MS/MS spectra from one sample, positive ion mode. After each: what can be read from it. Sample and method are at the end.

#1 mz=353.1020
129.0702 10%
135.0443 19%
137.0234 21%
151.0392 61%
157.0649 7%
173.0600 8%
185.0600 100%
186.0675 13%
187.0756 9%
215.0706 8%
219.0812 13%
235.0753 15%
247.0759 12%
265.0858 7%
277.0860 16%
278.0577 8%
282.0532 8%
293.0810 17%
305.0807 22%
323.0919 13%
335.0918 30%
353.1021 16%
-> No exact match. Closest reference: Sesamin, c1cc2c(cc1C1OCC3C(c4ccc5c(c4)OCO5)OCC13)OCO2 ([M+H-H2O]+ 337.1071), shifted by +15.9949 (+O). That gives C20H17O6+. The link is tentative. CE 27.5.
Peak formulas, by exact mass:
- 129.0702: C10H9+
- 135.0443: C8H7O2+
- 151.0392: C8H7O3+
- 157.0649: C11H9O+
- 173.0600: C11H9O2+
- 185.0600: C12H9O2+
- 187.0756: C12H11O2+
- 215.0706: C13H11O3+
- 219.0812: C16H11O+
- 235.0753: C16H11O2+
- 247.0759: C17H11O2+
- 265.0858: C17H13O3+ (loss of C3H4O3)
- 277.0860: C18H13O3+ (loss of C2H4O3)
- 293.0810: C18H13O4+ (loss of C2H4O2)
- 305.0807: C19H13O4+ (loss of CH4O2)
- 323.0919: C19H15O5+ (loss of CH2O)
- 335.0918: C20H15O5+ (loss of H2O)
- 353.1021: precursor

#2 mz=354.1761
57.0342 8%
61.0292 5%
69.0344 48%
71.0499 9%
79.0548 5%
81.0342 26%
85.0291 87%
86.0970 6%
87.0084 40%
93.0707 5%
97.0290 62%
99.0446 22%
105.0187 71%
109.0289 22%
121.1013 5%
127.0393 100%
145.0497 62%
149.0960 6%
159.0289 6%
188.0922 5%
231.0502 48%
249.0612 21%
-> Ion C14H28NO9+, likely [M+NH4]+ of C14H24O9; structure open. (p = 0.97). CE 27.5.
Peak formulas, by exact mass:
- 57.0342: C3H5O+
- 61.0292: C2H5O2+
- 69.0344: C4H5O+
- 71.0499: C4H7O+
- 79.0548: C6H7+
- 81.0342: C5H5O+
- 85.0291: C4H5O2+
- 87.0084: C3H3O3+
- 93.0707: C7H9+
- 97.0290: C5H5O2+
- 99.0446: C5H7O2+
- 105.0187: C3H5O4+
- 109.0289: C6H5O2+
- 121.1013: C9H13+
- 127.0393: C6H7O3+
- 145.0497: C6H9O4+
- 149.0960: C10H13O+
- 159.0289: C6H7O5+
- 188.0922: C8H14NO4+
Structure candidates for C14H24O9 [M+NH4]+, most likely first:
- CC(C)CCOC1OC(COC(=O)CC(=O)O)C(O)C(O)C1O (in silico) 0.07
- CCCCCOC1OC(COC(=O)CC(=O)O)C(O)C(O)C1O (in silico) 0.05
- something else 0.88

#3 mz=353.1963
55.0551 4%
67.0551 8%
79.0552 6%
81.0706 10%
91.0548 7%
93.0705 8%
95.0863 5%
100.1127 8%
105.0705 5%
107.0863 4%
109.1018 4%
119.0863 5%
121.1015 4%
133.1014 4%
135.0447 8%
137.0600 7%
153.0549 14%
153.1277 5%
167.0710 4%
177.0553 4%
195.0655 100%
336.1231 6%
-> Ion C19H29O6+, likely [M+H]+ of C19H28O6; structure open. (p = 0.92). CE 27.5.
Peak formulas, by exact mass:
- 55.0551: C4H7+
- 67.0551: C5H7+
- 79.0552: C6H7+
- 81.0706: C6H9+
- 91.0548: C7H7+
- 93.0705: C7H9+
- 95.0863: C7H11+
- 105.0705: C8H9+
- 119.0863: C9H11+
- 121.1015: C9H13+
- 135.0447: C8H7O2+
- 137.0600: C8H9O2+
- 153.0549: C8H9O3+
- 153.1277: C10H17O+
- 195.0655: C10H11O4+

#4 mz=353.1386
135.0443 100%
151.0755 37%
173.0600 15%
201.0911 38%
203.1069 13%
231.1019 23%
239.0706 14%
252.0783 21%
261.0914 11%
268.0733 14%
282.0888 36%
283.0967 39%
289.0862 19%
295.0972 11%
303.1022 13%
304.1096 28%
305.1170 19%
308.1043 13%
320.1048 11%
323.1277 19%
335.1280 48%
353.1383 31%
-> Ion formula C21H21O5+; adduct and structure open. (p = 1.00). CE 27.5.
Peak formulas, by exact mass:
- 135.0443: C8H7O2+
- 151.0755: C9H11O2+
- 173.0600: C11H9O2+
- 201.0911: C13H13O2+
- 203.1069: C13H15O2+
- 231.1019: C14H15O3+
- 239.0706: C15H11O3+
- 252.0783: C16H12O3+•
- 261.0914: C18H13O2+ (loss of C3H8O3)
- 268.0733: C16H12O4+•
- 282.0888: C17H14O4+•
- 283.0967: C17H15O4+ (loss of C4H6O)
- 289.0862: C19H13O3+ (loss of C2H8O2)
- 295.0972: C18H15O4+ (loss of C3H6O)
- 303.1022: C20H15O3+ (loss of CH6O2)
- 304.1096: C20H16O3+•
- 305.1170: C20H17O3+ (loss of CH4O2)
- 308.1043: C19H16O4+•
- 320.1048: C20H16O4+•
- 323.1277: C20H19O4+ (loss of CH2O)
- 335.1280: C21H19O4+ (loss of H2O)
- 353.1383: precursor

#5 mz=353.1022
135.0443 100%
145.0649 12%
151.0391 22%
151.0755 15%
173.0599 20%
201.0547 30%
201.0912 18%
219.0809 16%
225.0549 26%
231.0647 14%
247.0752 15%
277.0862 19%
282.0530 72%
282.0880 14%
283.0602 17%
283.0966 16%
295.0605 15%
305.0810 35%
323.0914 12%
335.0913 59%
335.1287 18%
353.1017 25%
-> Formula only (level 4): ion C20H17O6+; adduct uncertain. CE 27.5.
Peak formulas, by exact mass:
- 135.0443: C8H7O2+
- 145.0649: C10H9O+
- 151.0391: C8H7O3+
- 151.0755: C9H11O2+
- 173.0599: C11H9O2+
- 201.0547: C12H9O3+
- 201.0912: C13H13O2+
- 219.0809: C16H11O+
- 225.0549: C14H9O3+
- 247.0752: C17H11O2+
- 277.0862: C18H13O3+ (loss of C2H4O3)
- 282.0530: C16H10O5+•
- 283.0602: C16H11O5+ (loss of C4H6O)
- 283.0966: C17H15O4+ (loss of C3H2O2)
- 295.0605: C17H11O5+ (loss of C3H6O)
- 305.0810: C19H13O4+ (loss of CH4O2)
- 323.0914: C19H15O5+ (loss of CH2O)
- 335.0913: C20H15O5+ (loss of H2O)
- 353.1017: precursor

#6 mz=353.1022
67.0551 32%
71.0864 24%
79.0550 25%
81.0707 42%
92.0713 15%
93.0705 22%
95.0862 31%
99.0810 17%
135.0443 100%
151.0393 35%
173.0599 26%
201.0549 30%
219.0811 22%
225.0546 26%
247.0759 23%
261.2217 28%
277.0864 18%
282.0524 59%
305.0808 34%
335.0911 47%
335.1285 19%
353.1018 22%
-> Ion formula C20H17O6+; adduct and structure open. (p = 1.00). CE 27.5.
Peak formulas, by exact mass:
- 67.0551: C5H7+
- 79.0550: C6H7+
- 81.0707: C6H9+
- 93.0705: C7H9+
- 135.0443: C8H7O2+
- 151.0393: C8H7O3+
- 173.0599: C11H9O2+
- 201.0549: C12H9O3+
- 219.0811: C16H11O+
- 225.0546: C14H9O3+
- 247.0759: C17H11O2+
- 277.0864: C18H13O3+ (loss of C2H4O3)
- 282.0524: C16H10O5+•
- 305.0808: C19H13O4+ (loss of CH4O2)
- 335.0911: C20H15O5+ (loss of H2O)
- 353.1018: precursor

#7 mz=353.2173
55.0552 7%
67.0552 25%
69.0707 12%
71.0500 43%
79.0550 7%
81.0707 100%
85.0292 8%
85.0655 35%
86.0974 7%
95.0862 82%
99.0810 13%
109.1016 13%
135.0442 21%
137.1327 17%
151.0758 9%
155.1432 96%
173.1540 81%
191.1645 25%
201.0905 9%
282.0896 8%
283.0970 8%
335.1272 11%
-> Ion C16H33O8+, likely [M+H]+ of C16H32O8; structure open. (p = 0.97). CE 27.5.
Peak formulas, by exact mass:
- 55.0552: C4H7+
- 67.0552: C5H7+
- 69.0707: C5H9+
- 71.0500: C4H7O+
- 79.0550: C6H7+
- 81.0707: C6H9+
- 85.0292: C4H5O2+
- 85.0655: C5H9O+
- 95.0862: C7H11+
- 99.0810: C6H11O+
- 109.1016: C8H13+
- 135.0442: C8H7O2+
- 137.1327: C10H17+
- 151.0758: C9H11O2+
- 155.1432: C10H19O+
- 173.1540: C10H21O2+
- 191.1645: C10H23O3+

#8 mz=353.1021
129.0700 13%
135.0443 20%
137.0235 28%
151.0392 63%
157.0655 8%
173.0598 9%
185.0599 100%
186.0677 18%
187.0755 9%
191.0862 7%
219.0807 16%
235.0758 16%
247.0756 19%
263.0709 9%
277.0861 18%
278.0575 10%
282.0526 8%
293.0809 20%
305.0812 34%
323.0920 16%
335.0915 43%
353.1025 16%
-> Level 3: related to the [M+H-H2O]+ ion of Sesamin, c1cc2c(cc1C1OCC3C(c4ccc5c(c4)OCO5)OCC13)OCO2, with +O (+15.9949 Da). That gives C20H17O6+. The formula is firmer than the structure. CE 27.5.
Peak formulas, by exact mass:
- 129.0700: C10H9+
- 135.0443: C8H7O2+
- 151.0392: C8H7O3+
- 157.0655: C11H9O+
- 173.0598: C11H9O2+
- 185.0599: C12H9O2+
- 187.0755: C12H11O2+
- 219.0807: C16H11O+
- 235.0758: C16H11O2+
- 247.0756: C17H11O2+
- 263.0709: C17H11O3+ (loss of C3H6O3)
- 277.0861: C18H13O3+ (loss of C2H4O3)
- 293.0809: C18H13O4+ (loss of C2H4O2)
- 305.0812: C19H13O4+ (loss of CH4O2)
- 323.0920: C19H15O5+ (loss of CH2O)
- 335.0915: C20H15O5+ (loss of H2O)
- 353.1025: precursor

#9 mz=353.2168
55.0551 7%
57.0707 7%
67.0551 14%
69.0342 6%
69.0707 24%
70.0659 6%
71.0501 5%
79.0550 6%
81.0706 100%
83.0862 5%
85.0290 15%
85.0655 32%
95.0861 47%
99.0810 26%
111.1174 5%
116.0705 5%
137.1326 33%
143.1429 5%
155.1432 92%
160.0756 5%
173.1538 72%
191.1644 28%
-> Ion C16H33O8+, likely [M+H]+ of C16H32O8; structure open. (p = 0.97). CE 27.5.
Peak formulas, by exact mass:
- 55.0551: C4H7+
- 57.0707: C4H9+
- 67.0551: C5H7+
- 69.0342: C4H5O+
- 69.0707: C5H9+
- 71.0501: C4H7O+
- 79.0550: C6H7+
- 81.0706: C6H9+
- 83.0862: C6H11+
- 85.0290: C4H5O2+
- 85.0655: C5H9O+
- 95.0861: C7H11+
- 99.0810: C6H11O+
- 111.1174: C8H15+
- 137.1326: C10H17+
- 143.1429: C9H19O+
- 155.1432: C10H19O+
- 173.1538: C10H21O2+
- 191.1644: C10H23O3+

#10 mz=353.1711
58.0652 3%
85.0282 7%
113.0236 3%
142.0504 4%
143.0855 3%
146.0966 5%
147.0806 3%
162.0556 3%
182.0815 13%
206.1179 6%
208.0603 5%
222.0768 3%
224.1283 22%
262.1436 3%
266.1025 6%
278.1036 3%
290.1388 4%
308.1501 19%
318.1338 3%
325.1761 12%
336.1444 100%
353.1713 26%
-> Ion formula C17H25N2O6+; adduct and structure open. (p = 0.97). CE 27.5.
Peak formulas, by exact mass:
- 85.0282: C4H5O2+
- 146.0966: C10H12N+
- 182.0815: C9H12NO3+
- 206.1179: C12H16NO2+
- 208.0603: C10H10NO4+
- 224.1283: C12H18NO3+
- 266.1025: C13H16NO5+ (loss of C4H9NO)
- 308.1501: C16H22NO5+ (loss of CH3NO)
- 325.1761: C16H25N2O5+ (loss of CO)
- 336.1444: C17H22NO6+ (loss of NH3)
- 353.1713: precursor

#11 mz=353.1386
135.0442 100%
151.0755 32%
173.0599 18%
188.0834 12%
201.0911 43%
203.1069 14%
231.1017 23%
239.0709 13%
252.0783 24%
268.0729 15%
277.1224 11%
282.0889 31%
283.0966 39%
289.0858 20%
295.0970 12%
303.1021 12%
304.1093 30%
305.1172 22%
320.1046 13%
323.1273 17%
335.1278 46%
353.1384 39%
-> Ion formula C21H21O5+; adduct and structure open. (p = 1.00). CE 27.5.
Peak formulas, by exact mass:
- 135.0442: C8H7O2+
- 151.0755: C9H11O2+
- 173.0599: C11H9O2+
- 188.0834: C12H12O2+•
- 201.0911: C13H13O2+
- 203.1069: C13H15O2+
- 231.1017: C14H15O3+
- 239.0709: C15H11O3+
- 252.0783: C16H12O3+•
- 268.0729: C16H12O4+•
- 277.1224: C19H17O2+ (loss of C2H4O3)
- 282.0889: C17H14O4+•
- 283.0966: C17H15O4+ (loss of C4H6O)
- 289.0858: C19H13O3+ (loss of C2H8O2)
- 295.0970: C18H15O4+ (loss of C3H6O)
- 303.1021: C20H15O3+ (loss of CH6O2)
- 304.1093: C20H16O3+•
- 305.1172: C20H17O3+ (loss of CH4O2)
- 320.1046: C20H16O4+•
- 335.1278: C21H19O4+ (loss of H2O)
- 353.1384: precursor

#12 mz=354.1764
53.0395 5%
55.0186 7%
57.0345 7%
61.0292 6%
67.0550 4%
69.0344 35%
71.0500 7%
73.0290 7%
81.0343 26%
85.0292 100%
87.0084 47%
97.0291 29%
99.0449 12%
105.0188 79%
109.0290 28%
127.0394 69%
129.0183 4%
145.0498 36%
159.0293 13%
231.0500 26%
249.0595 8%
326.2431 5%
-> Ion C14H28NO9+, likely [M+NH4]+ of C14H24O9; structure open. Likely class: Fatty Acyls. (p = 0.97). CE 27.5.
Peak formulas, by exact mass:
- 53.0395: C4H5+
- 55.0186: C3H3O+
- 57.0345: C3H5O+
- 61.0292: C2H5O2+
- 67.0550: C5H7+
- 69.0344: C4H5O+
- 71.0500: C4H7O+
- 73.0290: C3H5O2+
- 81.0343: C5H5O+
- 85.0292: C4H5O2+
- 87.0084: C3H3O3+
- 97.0291: C5H5O2+
- 99.0449: C5H7O2+
- 105.0188: C3H5O4+
- 109.0290: C6H5O2+
- 127.0394: C6H7O3+
- 145.0498: C6H9O4+
- 159.0293: C6H7O5+
Structure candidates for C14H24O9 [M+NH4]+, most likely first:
- CC(C)CCOC1OC(COC(=O)CC(=O)O)C(O)C(O)C1O (in silico) 0.07
- CCCCCOC1OC(COC(=O)CC(=O)O)C(O)C(O)C1O (in silico) 0.05
- something else 0.88

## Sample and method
Source given for the study: Zanthoxylum armatum
Acquired on: Q Exactive
Project: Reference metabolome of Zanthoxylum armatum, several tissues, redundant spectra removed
